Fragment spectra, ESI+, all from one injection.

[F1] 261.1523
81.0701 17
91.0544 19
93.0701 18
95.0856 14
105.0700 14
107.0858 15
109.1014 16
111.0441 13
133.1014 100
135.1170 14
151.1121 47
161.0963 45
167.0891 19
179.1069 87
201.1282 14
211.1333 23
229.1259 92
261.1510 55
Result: Tentative composition C13H25O3S+. Eluted at 8.0 min.
Peaks: m/z 261.1510 C13H25O3S+ precursor | m/z 229.1259 C12H21O2S+ (loss of CH4O) | m/z 211.1333 C12H19O3+ (loss of CH6S) | m/z 179.1069 C11H15O2+ (loss of C2H10OS) | m/z 167.0891 C10H15S+ (loss of C3H10O3) | m/z 161.0963 C11H13O+ (loss of C2H12O2S) | m/z 151.1121 C10H15O+ (loss of C3H10O2S) | m/z 135.1170 C10H15+ (loss of C3H10O3S) | m/z 133.1014 C10H13+ (loss of C3H12O3S) | m/z 111.0441 C6H7O2+ (loss of C7H18OS) | m/z 109.1014 C8H13+ (loss of C5H12O3S) | m/z 107.0858 C8H11+ (loss of C5H14O3S) | m/z 105.0700 C8H9+ (loss of C5H16O3S) | m/z 95.0856 C7H11+ (loss of C6H14O3S) | m/z 93.0701 C7H9+ (loss of C6H16O3S) | m/z 91.0544 C7H7+ (loss of C6H18O3S) | m/z 81.0701 C6H9+ (loss of C7H16O3S)

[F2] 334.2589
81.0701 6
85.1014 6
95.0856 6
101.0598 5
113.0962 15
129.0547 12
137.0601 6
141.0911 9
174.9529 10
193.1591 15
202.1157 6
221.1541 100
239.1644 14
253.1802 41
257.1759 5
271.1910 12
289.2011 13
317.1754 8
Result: Ion C17H36NO5+, likely [M+NH4]+ of C17H32O5; structure open. Eluted at 8.0 min.
Peaks: m/z 289.2011 C15H29O5+ (loss of C2H7N) | m/z 271.1910 C15H27O4+ (loss of C2H9NO) | m/z 257.1759 C14H25O4+ (loss of C3H11NO) | m/z 253.1802 C15H25O3+ (loss of C2H11NO2) | m/z 239.1644 C14H23O3+ (loss of C3H13NO2) | m/z 221.1541 C14H21O2+ (loss of C3H15NO3) | m/z 141.0911 C8H13O2+ (loss of C9H23NO3) | m/z 137.0601 C8H9O2+ (loss of C9H27NO3) | m/z 129.0547 C6H9O3+ | m/z 113.0962 C7H13O+ | m/z 101.0598 C5H9O2+ | m/z 95.0856 C7H11+ | m/z 85.1014 C6H13+ | m/z 81.0701 C6H9+

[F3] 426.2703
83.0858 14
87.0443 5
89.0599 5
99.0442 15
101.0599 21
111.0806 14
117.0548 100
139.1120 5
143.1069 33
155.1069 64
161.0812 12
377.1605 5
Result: Ion C19H40NO9+, likely [M+NH4]+ of C19H36O9; structure open. Eluted at 8.0 min.
Peaks: m/z 161.0812 C7H13O4+ | m/z 155.1069 C9H15O2+ | m/z 143.1069 C8H15O2+ | m/z 139.1120 C9H15O+ | m/z 117.0548 C5H9O3+ | m/z 111.0806 C7H11O+ | m/z 101.0599 C5H9O2+ | m/z 99.0442 C5H7O2+ | m/z 89.0599 C4H9O2+ | m/z 87.0443 C4H7O2+ | m/z 83.0858 C6H11+

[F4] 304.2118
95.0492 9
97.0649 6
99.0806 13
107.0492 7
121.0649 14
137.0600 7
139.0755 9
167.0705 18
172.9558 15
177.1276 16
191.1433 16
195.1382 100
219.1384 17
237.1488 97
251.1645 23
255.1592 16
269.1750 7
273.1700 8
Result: Ion C15H30NO5+, likely [M+NH4]+ of C15H26O5; structure open. Eluted at 8.0 min.
Peaks: m/z 273.1700 C14H25O5+ (loss of CH5N) | m/z 269.1750 C15H25O4+ (loss of H2O + NH3) | m/z 255.1592 C14H23O4+ (loss of CH7NO) | m/z 251.1645 C15H23O3+ (loss of 2 H2O + NH3) | m/z 237.1488 C14H21O3+ (loss of CH9NO2) | m/z 219.1384 C14H19O2+ (loss of CH11NO3) | m/z 195.1382 C12H19O2+ (loss of C3H11NO3) | m/z 191.1433 C13H19O+ (loss of C2H11NO4) | m/z 177.1276 C12H17O+ (loss of C3H13NO4) | m/z 167.0705 C9H11O3+ (loss of C6H19NO2) | m/z 139.0755 C8H11O2+ (loss of C7H19NO3) | m/z 137.0600 C8H9O2+ (loss of C7H21NO3) | m/z 121.0649 C8H9O+ (loss of C7H21NO4) | m/z 107.0492 C7H7O+ (loss of C8H23NO4) | m/z 99.0806 C6H11O+ | m/z 97.0649 C6H9O+ | m/z 95.0492 C6H7O+

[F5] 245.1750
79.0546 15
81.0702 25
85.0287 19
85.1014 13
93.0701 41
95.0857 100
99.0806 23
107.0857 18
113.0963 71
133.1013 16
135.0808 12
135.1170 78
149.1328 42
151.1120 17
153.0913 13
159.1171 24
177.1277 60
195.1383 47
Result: Ion C13H25O4+, likely [M+H]+ of C13H24O4; structure open. Eluted at 8.0 min.
Peaks: m/z 195.1383 C12H19O2+ (loss of CH6O2) | m/z 177.1277 C12H17O+ (loss of CH8O3) | m/z 159.1171 C12H15+ (loss of CH10O4) | m/z 151.1120 C10H15O+ (loss of C3H10O3) | m/z 149.1328 C11H17+ (loss of C2H8O4) | m/z 135.1170 C10H15+ (loss of C3H10O4) | m/z 133.1013 C10H13+ (loss of C3H12O4) | m/z 113.0963 C7H13O+ (loss of C6H12O3) | m/z 107.0857 C8H11+ (loss of C5H14O4) | m/z 99.0806 C6H11O+ (loss of C7H14O3) | m/z 95.0857 C7H11+ (loss of C6H14O4) | m/z 93.0701 C7H9+ (loss of C6H16O4) | m/z 85.1014 C6H13+ (loss of C7H12O4) | m/z 85.0287 C4H5O2+ (loss of C9H20O2) | m/z 81.0702 C6H9+ (loss of C7H16O4) | m/z 79.0546 C6H7+ (loss of C7H18O4)

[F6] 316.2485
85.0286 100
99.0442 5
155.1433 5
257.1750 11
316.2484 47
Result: acylcarnitine; CAR 10:0; C17H33NO4; [M+H]+. Eluted at 8.0 min.
Peaks: m/z 316.2484 C17H34NO4+ precursor | m/z 257.1750 C14H25O4+ (loss of C3H9N) | m/z 155.1433 C10H19O+ (loss of C7H15NO3) | m/z 99.0442 C5H7O2+ | m/z 85.0286 C4H5O2+

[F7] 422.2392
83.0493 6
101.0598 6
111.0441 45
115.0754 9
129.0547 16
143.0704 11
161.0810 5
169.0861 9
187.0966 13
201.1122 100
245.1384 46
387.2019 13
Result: Ion C19H36NO9+, likely [M+NH4]+ of C19H32O9; structure open. Eluted at 8.1 min.
Peaks: m/z 387.2019 C19H31O8+ (loss of H2O + NH3) | m/z 245.1384 C12H21O5+ (loss of C7H15NO4) | m/z 201.1122 C10H17O4+ | m/z 187.0966 C9H15O4+ | m/z 169.0861 C9H13O3+ | m/z 161.0810 C7H13O4+ | m/z 143.0704 C7H11O3+ | m/z 129.0547 C6H9O3+ | m/z 115.0754 C6H11O2+ | m/z 111.0441 C6H7O2+ | m/z 101.0598 C5H9O2+ | m/z 83.0493 C5H7O+

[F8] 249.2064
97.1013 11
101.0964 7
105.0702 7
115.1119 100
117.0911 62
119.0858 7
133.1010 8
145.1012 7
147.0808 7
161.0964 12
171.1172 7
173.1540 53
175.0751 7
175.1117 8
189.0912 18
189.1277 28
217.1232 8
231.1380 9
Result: Ion C13H29O4+, likely [M+H]+ of C13H28O4; structure open. Eluted at 8.1 min.
Peaks: m/z 173.1540 C10H21O2+ (loss of C3H8O2) | m/z 133.1010 C10H13+ (loss of C3H16O4) | m/z 119.0858 C9H11+ (loss of C4H18O4) | m/z 117.0911 C6H13O2+ (loss of C7H16O2) | m/z 115.1119 C7H15O+ (loss of C6H14O3) | m/z 105.0702 C8H9+ (loss of C5H20O4) | m/z 101.0964 C6H13O+ (loss of C7H16O3) | m/z 97.1013 C7H13+ (loss of C6H16O4)

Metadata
Source given for the study: environmental samples
MS platform: Q Exactive
Material: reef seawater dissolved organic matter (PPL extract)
Extract: solid-phase extraction (PPL)
Setting: coral reef, Moorea
Study: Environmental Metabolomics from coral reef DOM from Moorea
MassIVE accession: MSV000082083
